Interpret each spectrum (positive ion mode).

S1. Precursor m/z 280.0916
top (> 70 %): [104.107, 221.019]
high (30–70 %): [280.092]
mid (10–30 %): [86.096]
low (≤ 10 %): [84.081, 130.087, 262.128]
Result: Best structure, with high confidence: Glycero-3-phosphocholine, C[N+](C)(C)CCOP(=O)([O-])OCC(O)CO (C8H20NO6P, [M+Na]+). Confidence 0.97. Retention time: 15 s.
Peak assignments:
- 280.092 = C8H20NNaO6P+ (precursor)
- 221.019 = C5H11NaO6P+ (loss of C3H9N)
- 130.087 = C6H12NO2+
- 104.107 = C5H14NO+ choline
- 86.096 = C5H12N+
- 84.081 = C5H10N+
Candidates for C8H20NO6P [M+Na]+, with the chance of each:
- Glycero-3-phosphocholine, C[N+](C)(C)CCOP(=O)([O-])OCC(O)CO: 97%
- other: 3%

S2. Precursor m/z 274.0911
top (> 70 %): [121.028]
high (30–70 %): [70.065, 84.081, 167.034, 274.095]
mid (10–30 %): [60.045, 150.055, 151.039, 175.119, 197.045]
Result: Composition C11H16NO7+; not identified further. Confidence 0.99. Retention time: 19 s.
Peak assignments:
- 274.095 = C11H16NO7+ (precursor)
- 197.045 = C9H9O5+ (loss of C2H7NO2)
- 167.034 = C8H7O4+
- 151.039 = C8H7O3+
- 150.055 = C8H8NO2+
- 121.028 = C7H5O2+
- 84.081 = C5H10N+
- 70.065 = C4H8N+
- 60.045 = C2H6NO+

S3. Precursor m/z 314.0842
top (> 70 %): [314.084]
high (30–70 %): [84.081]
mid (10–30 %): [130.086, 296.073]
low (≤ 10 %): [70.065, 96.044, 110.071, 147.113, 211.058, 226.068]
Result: Composition C11H17NNaO8+; not identified further. Another ion of the same compound would help confirm this. Confidence 0.98. Retention time: 19 s.
Peak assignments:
- 314.084 = C11H17NNaO8+ (precursor)
- 296.073 = C11H15NNaO7+ (loss of H2O)
- 226.068 = C8H13NNaO5+ (loss of C3H4O3)
- 211.058 = C8H12NaO5+
- 130.086 = C6H12NO2+
- 96.044 = C5H6NO+
- 84.081 = C5H10N+
- 70.065 = C4H8N+

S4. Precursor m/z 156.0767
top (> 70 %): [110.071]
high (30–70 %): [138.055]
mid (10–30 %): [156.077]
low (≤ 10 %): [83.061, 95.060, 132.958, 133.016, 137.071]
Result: Best structure, with high confidence: histidine, NC(Cc1c[nH]cn1)C(=O)O (C6H9N3O2, [M+H]+). Confidence 0.93. Retention time: 20 s.
Peak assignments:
- 156.077 = C6H10N3O2+ (precursor)
- 110.071 = C5H8N3+ histidine immonium
- 95.060 = C5H7N2+ (loss of CH3NO2)
- 83.061 = C4H7N2+ (loss of C2H3NO2)
Candidates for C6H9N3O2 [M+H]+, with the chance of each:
- histidine, NC(Cc1c[nH]cn1)C(=O)O: 93%
- other: 7%

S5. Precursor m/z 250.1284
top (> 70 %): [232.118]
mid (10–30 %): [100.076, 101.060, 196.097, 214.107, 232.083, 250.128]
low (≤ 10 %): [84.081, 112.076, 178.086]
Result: Ion C10H20NO6+, likely [M+H]+ of C10H19NO6; structure open. Confidence 0.95. Retention time: 21 s.
Peak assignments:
- 250.128 = C10H20NO6+ (precursor)
- 232.118 = C10H18NO5+ (loss of H2O)
- 214.107 = C10H16NO4+ (loss of 2 H2O)
- 196.097 = C10H14NO3+ (loss of 3 H2O)
- 178.086 = C10H12NO2+ (loss of H8O4)
- 112.076 = C6H10NO+
- 101.060 = C5H9O2+
- 100.076 = C5H10NO+
- 84.081 = C5H10N+
Candidates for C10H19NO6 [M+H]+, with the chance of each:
- O=C(O)CCCCNCC1(O)OCC(O)C1O: 22%
- O=C(O)CCCCNCC(=O)C(O)C(O)CO (in silico): 7%
- other: 71%

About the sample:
Organism or sample type: Mus musculus
MS platform: Q Exactive
Preparation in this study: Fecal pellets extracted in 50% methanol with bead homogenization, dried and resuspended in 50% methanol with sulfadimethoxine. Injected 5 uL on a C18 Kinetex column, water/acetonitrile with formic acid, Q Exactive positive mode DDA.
Sample: strain: C57BL/6N; method: C18 reverse phase, positive mode, Q Exactive; treatment: vehicle (borate-buffered saline); social defeat: SD; latitude and longitude as deposited: 40.10 N, 107.25 W; time: day -1; material: feces; setting: normal light:dark cycle
Study: ONR Primary - Stool
